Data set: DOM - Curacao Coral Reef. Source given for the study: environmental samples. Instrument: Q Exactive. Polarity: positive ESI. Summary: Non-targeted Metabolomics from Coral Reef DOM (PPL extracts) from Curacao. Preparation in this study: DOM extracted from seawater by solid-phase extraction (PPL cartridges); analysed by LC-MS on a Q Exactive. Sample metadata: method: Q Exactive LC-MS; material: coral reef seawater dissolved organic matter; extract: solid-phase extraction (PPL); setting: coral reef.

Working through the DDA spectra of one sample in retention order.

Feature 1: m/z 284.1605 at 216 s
284.1606 [999] [C13H22N3O4+ precursor] | 133.0859 [558] [C6H13O3+] | 89.0597 [497] [C4H9O2+] | 266.1503 [264] [C13H20N3O3+ loss of H2O] | 267.1801 [236] | 209.1385 [122] | 170.0924 [103] [C7H12N3O2+] | 103.0753 [99] [C5H11O2+] | 191.1277 [86] [C9H19O4+ loss of C4H3N3] | 248.1404 [63]
Annotation: Best ion formula, uncertain: C13H22N3O4+. Confidence 0.75.

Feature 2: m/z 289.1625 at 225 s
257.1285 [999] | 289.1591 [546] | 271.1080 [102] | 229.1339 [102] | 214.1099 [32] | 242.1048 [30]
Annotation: Not annotated.

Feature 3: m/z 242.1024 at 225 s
182.0812 [999] [C9H12NO3+ loss of C2H4O2] | 210.0761 [507] [C10H12NO4+ loss of CH4O] | 108.0444 [331] [C6H6NO+] | 150.0549 [167] [C8H8NO2+ loss of C3H8O3] | 224.0915 [127] [C11H14NO4+ loss of H2O] | 242.0996 [96] [C11H16NO5+ precursor] | 196.0968 [79] [C10H14NO3+ loss of CH2O2] | 140.0705 [74] [C7H10NO2+] | 103.0754 [71] [C5H11O2+] | 110.0600 [57] [C6H8NO+]
Annotation: Likely formula C11H15NO5 ([M+H]+, ion C11H16NO5+). Confidence 0.90.

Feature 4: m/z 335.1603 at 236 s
303.1339 [999] [C16H19N2O4+ loss of CH4O] | 335.1598 [682] [C17H23N2O5+ precursor] | 229.0984 [160] | 317.1473 [90] | 230.1048 [55] | 271.1056 [54] | 317.1890 [46] | 275.1374 [45] | 317.1088 [43] | 243.1117 [35]
Annotation: Ion formula C17H23N2O5+; adduct and structure open. Confidence 0.90.

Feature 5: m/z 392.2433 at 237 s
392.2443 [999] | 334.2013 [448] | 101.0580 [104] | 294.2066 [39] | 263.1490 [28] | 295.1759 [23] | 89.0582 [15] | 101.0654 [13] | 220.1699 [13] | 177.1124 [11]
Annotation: No confident match or formula.

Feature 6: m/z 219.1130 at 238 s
160.0755 [999] [C10H10NO+ loss of C2H5NO] | 159.0916 [716] [C10H11N2+ loss of C2H4O2] | 177.1020 [422] [C10H13N2O+ loss of C2H2O] | 201.1020 [182] [C12H13N2O+ loss of H2O] | 219.1129 [146] [C12H15N2O2+ precursor] | 132.0806 [47] [C9H10N+ loss of C3H5NO2] | 132.0442 [26] | 130.0650 [21]
Annotation: Likely formula C12H14N2O2 ([M+H]+, ion C12H15N2O2+). Likely class: Indoles and derivatives. Confidence 1.00.
Possible structures for C12H14N2O2 [M+H]+ (probability): N-Acetylserotonin, CC(=O)NCCc1c[nH]c2ccc(O)cc12: 0.11; 3a-acetoxyl-1,2,3,3a,8,8a-hexahydropyrrolo-[2,3-b]indol, CC(=O)OC12CCNC1Nc1ccccc12: 0.03; not listed: 0.86

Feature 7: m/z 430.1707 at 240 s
395.1343 [999] [C19H23O9+ loss of H2O + NH3] | 89.0598 [873] [C4H9O2+] | 377.1226 [774] [C19H21O8+ loss of 2 H2O + NH3] | 133.0859 [686] [C6H13O3+] | 99.0441 [685] [C5H7O2+] | 331.1175 [580] [C18H19O6+ loss of CH9NO4] | 349.1283 [573] [C18H21O7+ loss of CH7NO3] | 367.1397 [457] [C18H23O8+ loss of CH5NO2] | 335.1123 [441] [C17H19O7+ loss of C2H9NO3] | 303.1227 [401] [C17H19O5+]
Annotation: Ion formula C19H28NO10+; adduct and structure open. Confidence 1.00.

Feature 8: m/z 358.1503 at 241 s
323.1137 [999] [C16H19O7+ loss of H2O + NH3] | 255.0976 [689] | 341.1245 [545] | 305.1030 [525] [C16H17O6+ loss of 2 H2O + NH3] | 277.1082 [500] | 295.1188 [474] [C15H19O6+ loss of CH5NO2] | 201.0879 [343] | 323.1496 [324] | 305.1393 [323] | 231.1003 [318]
Annotation: Likely formula C16H20O8 ([M+NH4]+, ion C16H24NO8+). Confidence 0.96.

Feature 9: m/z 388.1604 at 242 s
353.1231 [999] [C17H21O8+ loss of H2O + NH3] | 335.1121 [711] [C17H19O7+ loss of 2 H2O + NH3] | 307.1179 [687] [C16H19O6+ loss of CH7NO3] | 325.1279 [510] [C16H21O7+ loss of CH5NO2] | 371.1306 [445] | 289.1070 [437] [C16H17O5+ loss of CH9NO4] | 275.0912 [405] [C15H15O5+] | 247.0967 [373] [C14H15O4+] | 293.1021 [344] [C15H17O6+ loss of C2H9NO3] | 353.1589 [336]
Annotation: Ion formula C17H26NO9+; adduct and structure open. Likely class: Prenol lipids. Confidence 1.00.

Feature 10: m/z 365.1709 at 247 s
365.1705 [999] [C18H25N2O6+ precursor] | 347.1598 [228] [C18H23N2O5+ loss of H2O] | 315.1336 [133] [C17H19N2O4+ loss of CH6O2] | 333.1446 [94] [C17H21N2O5+ loss of CH4O] | 260.1150 [57] [C14H16N2O3+•] | 261.1242 [34] [C14H17N2O3+] | 283.1070 [32] [C16H15N2O3+ loss of C2H10O3] | 347.1173 [32] | 273.1201 [32] [C12H19NO6+•] | 287.1363 [31] [C13H21NO6+•]
Annotation: Likely formula C18H24N2O6 ([M+H]+, ion C18H25N2O6+). Confidence 0.85.

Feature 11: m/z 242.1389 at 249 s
224.1281 [999] [C12H18NO3+ loss of H2O] | 242.1377 [746] [C12H20NO4+ precursor] | 210.1124 [267] [C11H16NO3+ loss of CH4O] | 150.0913 [266] [C9H12NO+ loss of C3H8O3] | 166.0862 [256] [C9H12NO2+ loss of C3H8O2] | 122.0964 [221] [C8H12N+] | 192.1018 [210] [C11H14NO2+ loss of CH6O2] | 193.0261 [207] | 138.0912 [174] [C8H12NO+] | 157.0495 [159] [C7H9O4+ loss of C5H11N]
Annotation: Likely formula C12H19NO4 ([M+H]+, ion C12H20NO4+). Confidence 0.89.

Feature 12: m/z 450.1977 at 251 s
379.1388 [999] [C19H23O8+ loss of H9NO3] | 255.0856 [361] [C12H15O6+] | 101.0598 [345] [C5H9O2+] | 195.0652 [315] [C10H11O4+] | 361.1286 [222] [C19H21O7+ loss of H11NO4] | 111.0440 [185] [C6H7O2+] | 397.1515 [170] | 319.1180 [164] [C17H19O6+] | 223.0958 [150] [C12H15O4+] | 141.0549 [148] [C7H9O3+]
Annotation: C19H32NO11+ fits the precursor and fragments; [M+NH4]+ of C19H28O11. Structure not assigned.

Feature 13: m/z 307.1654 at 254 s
307.1654 [999] [C16H23N2O4+ precursor] | 289.1546 [775] [C16H21N2O3+ loss of H2O] | 275.1391 [166] [C15H19N2O3+ loss of CH4O] | 229.1342 [98] [C14H17N2O+ loss of C2H6O3] | 261.1603 [84] [C15H21N2O2+ loss of CH2O2] | 289.1181 [50] | 247.1071 [40] [C13H15N2O3+ loss of C3H8O] | 265.1191 [38] [C13H17N2O4+ loss of C3H6] | 275.1031 [35] | 257.1281 [22]
Annotation: Likely formula C16H22N2O4 ([M+H]+, ion C16H23N2O4+). Confidence 0.75.

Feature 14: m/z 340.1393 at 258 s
266.1023 [999] [C13H16NO5+ loss of C3H6O2] | 248.0918 [734] [C13H14NO4+ loss of C3H8O3] | 166.1227 [690] [C10H16NO+] | 308.1126 [383] [C15H18NO6+ loss of CH4O] | 340.1404 [346] [C16H22NO7+ precursor] | 206.0811 [303] [C11H12NO3+] | 322.1295 [296] [C16H20NO6+ loss of H2O] | 115.0753 [252] [C6H11O2+] | 262.1067 [222] [C14H16NO4+ loss of C2H6O3] | 305.1388 [217]
Annotation: Ion formula C16H22NO7+; adduct and structure open. Confidence 1.00.

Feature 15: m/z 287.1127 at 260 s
237.0759 [999] [C12H13O5+ loss of CH6O2] | 255.0864 [359] [C12H15O6+ loss of CH4O] | 191.0703 [327] [C11H11O3+ loss of C2H8O4] | 219.0650 [295] [C12H11O4+ loss of CH8O3] | 193.0858 [264] [C11H13O3+ loss of C2H6O4] | 163.0754 [205] [C10H11O2+] | 219.1422 [204] | 209.0806 [188] [C11H13O4+ loss of C2H6O3] | 165.0548 [188] [C9H9O3+] | 101.0598 [186] [C5H9O2+]
Annotation: Likely formula C13H18O7 ([M+H]+, ion C13H19O7+). Confidence 0.83.

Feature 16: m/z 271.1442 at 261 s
271.1444 [999] [C16H19N2O2+ precursor] | 253.1331 [651] [C16H17N2O+ loss of H2O] | 193.0859 [74] | 207.1014 [68] | 125.0960 [62] [C8H13O+] | 165.0907 [59] [C10H13O2+] | 179.1062 [55] [C11H15O2+ loss of C5H4N2] | 253.1066 [55] | 163.1118 [53] [C11H15O+] | 254.1384 [46]
Annotation: Best ion formula, uncertain: C16H19N2O2+. Confidence 0.87.

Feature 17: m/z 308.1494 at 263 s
290.1386 [999] [C16H20NO4+ loss of H2O] | 308.1495 [694] [C16H22NO5+ precursor] | 230.1177 [319] [C14H16NO2+ loss of C2H6O3] | 276.1228 [146] [C15H18NO4+ loss of CH4O] | 262.1439 [111] [C15H20NO3+ loss of CH2O2] | 258.1125 [80] [C15H16NO3+ loss of CH6O2] | 202.1224 [40] | 148.0951 [24] | 188.1068 [23]
Annotation: Ion formula C16H22NO5+; adduct and structure open. Confidence 1.00.

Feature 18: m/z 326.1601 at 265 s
326.1604 [999] [C16H24NO6+ precursor] | 149.1173 [632] [C7H17O3+] | 280.1541 [459] [C15H22NO4+ loss of CH2O2] | 85.0285 [444] [C4H5O2+] | 95.0855 [347] [C7H11+] | 175.1117 [288] [C12H15O+] | 203.1066 [265] [C13H15O2+] | 248.1282 [251] [C14H18NO3+ loss of C2H6O3] | 75.0443 [214] [C3H7O2+] | 308.1139 [198]
Annotation: Ion formula C16H24NO6+; adduct and structure open. Confidence 0.99.

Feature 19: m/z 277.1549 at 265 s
218.0813 [999] [C12H12NO3+ loss of C3H9N] | 277.1551 [392] [C15H21N2O3+ precursor] | 130.0862 [317] [C6H12NO2+] | 158.0600 [279] [C10H8NO+] | 157.0760 [158] [C10H9N2+] | 120.0808 [116] [C8H10N+] | 176.0704 [85] [C10H10NO2+] | 130.0653 [70] [C9H8N+] | 232.1330 [66] [C14H18NO2+ loss of CH3NO] | 217.0971 [59] [C12H13N2O2+ loss of C3H8O]
Annotation: Likely formula C15H20N2O3 ([M+H]+, ion C15H21N2O3+). Confidence 0.84.

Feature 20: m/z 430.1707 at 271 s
127.0753 [999] [C7H11O2+] | 89.0597 [324] [C4H9O2+] | 133.0858 [281] [C6H13O3+] | 395.2261 [266] | 157.0860 [263] [C8H13O3+] | 201.1121 [128] [C10H17O4+] | 395.1306 [101] | 349.1279 [83] [C18H21O7+ loss of CH7NO3] | 263.1495 [73] [C12H23O6+] | 87.0441 [72] [C4H7O2+]
Annotation: Likely formula C19H24O10 ([M+NH4]+, ion C19H28NO10+). Confidence 0.90.

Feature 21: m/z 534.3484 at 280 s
89.0598 [999] [C4H9O2+] | 133.0858 [742] [C6H13O3+] | 177.1122 [218] [C8H17O4+] | 87.0441 [145] [C4H7O2+] | 91.0540 [67] [C7H7+] | 198.1280 [67] [C14H16N+] | 131.0703 [46] [C6H11O3+] | 517.3179 [45] | 175.0966 [35] | 283.1750 [32]
Annotation: Likely formula C23H48O12 ([M+NH4]+, ion C23H52NO12+). Likely class: Organooxygen compounds. Confidence 0.98.
Possible structures for C23H48O12 [M+NH4]+ (probability): CC(O)COCCOCCOCCOCCOCCOCCOCCOCCOCCOCCO: 0.30; COCCOCCOCCOCCOCCOCCOCCOCCOCCOCCOCCO: 0.28; OCCCOCCOCCOCCOCCOCCOCCOCCOCCOCCOCCO: 0.12; CC(CO)OCCOCCOCCOCCOCCOCCOCCOCCOCCOCCO (in silico): 0.03; not listed: 0.27

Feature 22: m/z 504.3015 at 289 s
89.0597 [999] [C4H9O2+] | 133.0858 [658] [C6H13O3+] | 117.0546 [260] [C5H9O3+] | 177.1121 [160] [C8H17O4+] | 87.0441 [117] [C4H7O2+] | 103.0754 [55] [C5H11O2+] | 147.1015 [55] [C7H15O3+] | 131.0701 [35] | 191.1277 [34] | 161.0810 [26]
Annotation: Likely formula C21H42O12 ([M+NH4]+, ion C21H46NO12+). Confidence 0.96.
Possible structures for C21H42O12 [M+NH4]+ (probability): O=C(O)CCOCCOCCOCCOCCOCCOCCOCCOCCOCCO: 0.15; COC(=O)COCCOCCOCCOCCOCCOCCOCCOCCOCCO: 0.07; not listed: 0.78

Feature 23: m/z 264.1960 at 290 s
264.1959 [999] [C16H26NO2+ precursor] | 91.0542 [616] [C7H7+] | 172.1331 [334] [C9H18NO2+ loss of C7H8] | 129.0909 [34] [C7H13O2+]
Annotation: Ion formula C16H26NO2+; adduct and structure open. Confidence 1.00.

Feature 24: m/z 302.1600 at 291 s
302.1597 [999] [C14H24NO6+ precursor] | 116.0706 [403] [C5H10NO2+] | 230.1387 [73] [C11H20NO4+ loss of C3H4O2] | 155.0635 [60] | 267.1226 [36] [C14H19O5+ loss of H2O + NH3] | 99.0440 [33] [C5H7O2+] | 285.1329 [23] [C14H21O6+ loss of NH3] | 221.1173 [20] [C13H17O3+ loss of CH7NO3] | 249.1124 [20] [C14H17O4+ loss of 2 H2O + NH3] | 115.0754 [20] [C6H11O2+]
Annotation: Ion formula C14H24NO6+; adduct and structure open. Confidence 0.96.

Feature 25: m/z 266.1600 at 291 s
217.1071 [999] [C10H17O5+ loss of CH7NO] | 111.0441 [888] [C6H7O2+] | 143.0703 [674] [C7H11O3+] | 161.0809 [654] [C7H13O4+] | 187.0965 [618] [C9H15O4+ loss of C2H9NO2] | 115.0754 [517] [C6H11O2+] | 248.1283 [417] | 173.0810 [385] [C8H13O4+ loss of C3H11NO2] | 155.0702 [334] [C8H11O3+] | 129.0545 [272] [C6H9O3+]
Annotation: Likely formula C11H20O6 ([M+NH4]+, ion C11H24NO6+). Confidence 0.96.
Possible structures for C11H20O6 [M+NH4]+ (probability): 6-O-[2-(2-hydroxyethoxy)ethyl] 1-O-methyl hexanedioate, COC(=O)CCCCC(=O)OCCOCCO (in silico): 0.15; O=C(O)CCCCCC(=O)OCCOCCO (in silico): 0.03; not listed: 0.82

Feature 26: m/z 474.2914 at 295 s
99.0441 [999] [C5H7O2+] | 87.0442 [586] [C4H7O2+] | 89.0598 [446] [C4H9O2+] | 131.0704 [322] [C6H11O3+] | 133.0860 [313] [C6H13O3+] | 117.0547 [157] [C5H9O3+] | 439.1613 [103] | 175.0966 [97] [C8H15O4+] | 421.1497 [89] | 177.1123 [82] [C8H17O4+]
Annotation: Likely formula C20H40O11 ([M+NH4]+, ion C20H44NO11+). Confidence 0.94.
Possible structures for C20H40O11 [M+NH4]+ (probability): COC(=O)CCOCCOCCOCCOCCOCCOCCOCCOCCO: 0.45; not listed: 0.55

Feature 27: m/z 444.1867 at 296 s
89.0598 [999] [C4H9O2+] | 117.0546 [952] [C5H9O3+] | 133.0859 [670] [C6H13O3+] | 409.1487 [639] [C20H25O9+ loss of H2O + NH3] | 391.1355 [499] | 363.1438 [434] [C19H23O7+ loss of CH7NO3] | 349.1289 [320] [C18H21O7+ loss of C2H9NO3] | 99.0805 [308] [C6H11O+] | 345.1335 [307] [C19H21O6+ loss of CH9NO4] | 331.1178 [271] [C18H19O6+]
Annotation: Likely formula C20H26O10 ([M+NH4]+, ion C20H30NO10+). Confidence 0.96.

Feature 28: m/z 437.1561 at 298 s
419.1447 [999] [C20H23N2O8+ loss of H2O] | 359.1238 [672] [C18H19N2O6+ loss of C2H6O3] | 401.1343 [500] [C20H21N2O7+ loss of 2 H2O] | 341.1132 [399] [C18H17N2O5+ loss of C2H8O4] | 437.1528 [176] [C20H25N2O9+ precursor] | 387.1183 [100] [C19H19N2O7+ loss of CH6O2] | 313.1176 [82] [C17H17N2O4+] | 327.0967 [55] [C17H15N2O5+] | 345.1071 [49] [C17H17N2O6+ loss of C3H8O3] | 369.1075 [46] [C19H17N2O6+ loss of CH8O3]
Annotation: Ion C20H25N2O9+; neutral C20H24N2O9, RDBE 10; structure open.

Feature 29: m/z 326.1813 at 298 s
99.0441 [999] [C5H7O2+] | 117.0547 [584] [C5H9O3+] | 87.0442 [333] [C4H7O2+] | 101.0598 [115] [C5H9O2+] | 163.1329 [99] [C8H19O3+] | 131.0703 [80] [C6H11O3+] | 309.1298 [53] | 85.0286 [51] [C4H5O2+] | 291.1232 [46] | 161.0812 [44] [C7H13O4+]
Annotation: Likely formula C13H24O8 ([M+NH4]+, ion C13H28NO8+). Confidence 0.99.

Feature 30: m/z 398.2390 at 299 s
99.0441 [999] [C5H7O2+] | 363.1443 [302] | 381.1562 [220] | 317.1389 [195] | 345.1335 [153] | 335.1496 [127] | 89.0598 [113] [C4H9O2+] | 299.1282 [99] | 303.1230 [85] | 271.1335 [84]
Annotation: Likely formula C17H32O9 ([M+NH4]+, ion C17H36NO9+). Confidence 0.95.
Possible structures for C17H32O9 [M+NH4]+ (probability): C=CC(=O)OCCOCCOCCOCCOCCOCCOCCO: 0.44; not listed: 0.56

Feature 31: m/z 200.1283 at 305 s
130.0863 [999] [C6H12NO2+ loss of C4H6O] | 140.1070 [372] [C8H14NO+ loss of C2H4O2] | 168.1019 [86] [C9H14NO2+ loss of CH4O] | 200.1275 [72] [C10H18NO3+ precursor]
Annotation: Ion formula C10H18NO3+; adduct and structure open. Confidence 1.00.

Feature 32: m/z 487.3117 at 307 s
89.0598 [999] [C4H9O2+] | 133.0859 [797] [C6H13O3+] | 99.0805 [336] [C6H11O+] | 87.0442 [130] [C4H7O2+] | 177.1123 [123] [C8H17O4+] | 81.0699 [96] [C6H9+] | 143.1066 [93] [C8H15O2+] | 239.1496 [63] [C10H23O6+] | 487.3086 [51] [C22H47O11+ precursor] | 187.1329 [41] [C10H19O3+]
Annotation: Ion formula C22H47O11+; adduct and structure open. Likely class: Organooxygen compounds. Confidence 0.98.

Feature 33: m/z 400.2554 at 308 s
133.0860 [999] [C6H13O3+] | 117.0547 [959] [C5H9O3+] | 115.0754 [607] [C6H11O2+] | 75.0443 [543] [C3H7O2+] | 191.1278 [487] [C9H19O4+] | 173.1173 [482] [C9H17O3+] | 383.2647 [473] | 131.0703 [306] [C6H11O3+] | 117.0910 [270] [C6H13O2+] | 113.0598 [251] [C6H9O2+]
Annotation: Likely formula C17H34O9 ([M+NH4]+, ion C17H38NO9+). Confidence 0.93.

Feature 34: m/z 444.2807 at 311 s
101.0597 [999] [C5H9O2+] | 89.0597 [625] [C4H9O2+] | 133.0859 [485] [C6H13O3+] | 113.0597 [178] [C6H9O2+] | 87.0441 [138] [C4H7O2+] | 409.1468 [135] | 117.0546 [121] [C5H9O3+] | 395.2262 [120] [C18H35O9+ loss of CH7NO] | 177.1122 [116] [C8H17O4+] | 363.1442 [94]
Annotation: Likely formula C19H38O10 ([M+NH4]+, ion C19H42NO10+). Confidence 0.94.
Possible structures for C19H38O10 [M+NH4]+ (probability): COC(=O)CCCOCCOCCOCCOCCOCCOCCOCCO (in silico): 0.07; CCOC(=O)CCOCCOCCOCCOCCOCCOCCOCCO: 0.06; not listed: 0.87

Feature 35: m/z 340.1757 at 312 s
114.0913 [999] [C6H12NO+] | 340.1763 [257] [C17H26NO6+ precursor] | 294.1704 [153] [C16H24NO4+ loss of CH2O2] | 305.1386 [153] [C17H21O5+ loss of H2O + NH3] | 99.0441 [151] [C5H7O2+] | 209.1647 [141] | 323.1496 [137] [C17H23O6+ loss of NH3] | 331.2544 [116] | 96.0808 [110] [C6H10N+] | 203.1064 [101] [C13H15O2+]
Annotation: Ion formula C17H26NO6+; adduct and structure open. Confidence 0.91.

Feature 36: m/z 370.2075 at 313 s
99.0441 [999] [C5H7O2+] | 117.0546 [741] [C5H9O3+] | 87.0441 [388] [C4H7O2+] | 131.0703 [143] [C6H11O3+] | 335.1499 [77] | 161.0810 [57] [C7H13O4+] | 317.1389 [56] | 353.1607 [54] | 289.1437 [46] | 89.0597 [46] [C4H9O2+]
Annotation: Likely formula C15H28O9 ([M+NH4]+, ion C15H32NO9+). Confidence 0.97.
Possible structures for C15H28O9 [M+NH4]+ (probability): COC(=O)CCOCCOCCOCCOCCOCCC(=O)O: 0.10; COC(=O)CCOCCOCCOCCOCCOCC(=O)OC: 0.04; not listed: 0.86

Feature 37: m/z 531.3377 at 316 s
89.0598 [999] [C4H9O2+] | 133.0860 [682] [C6H13O3+] | 99.0805 [366] [C6H11O+] | 87.0442 [164] [C4H7O2+] | 143.1069 [161] [C8H15O2+] | 177.1122 [141] [C8H17O4+] | 81.0701 [141] [C6H9+] | 187.1331 [62] [C10H19O3+] | 239.1489 [54] [C10H23O6+] | 147.0805 [43] [C10H11O+]
Annotation: Ion formula C24H51O12+; adduct and structure open. Likely class: Organooxygen compounds. Confidence 0.98.

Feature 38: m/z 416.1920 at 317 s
381.1547 [999] [C19H25O8+ loss of H2O + NH3] | 363.1436 [768] [C19H23O7+ loss of 2 H2O + NH3] | 335.1490 [533] [C18H23O6+ loss of CH7NO3] | 321.1331 [499] [C17H21O6+ loss of C2H9NO3] | 303.1228 [481] [C17H19O5+] | 317.1381 [480] [C18H21O5+ loss of CH9NO4] | 353.1598 [473] [C18H25O7+ loss of CH5NO2] | 349.1287 [460] [C18H21O7+ loss of CH9NO2] | 275.1280 [416] [C16H19O4+] | 331.1178 [369] [C18H19O6+ loss of CH11NO3]
Annotation: Likely formula C19H26O9 ([M+NH4]+, ion C19H30NO9+). Confidence 0.97.
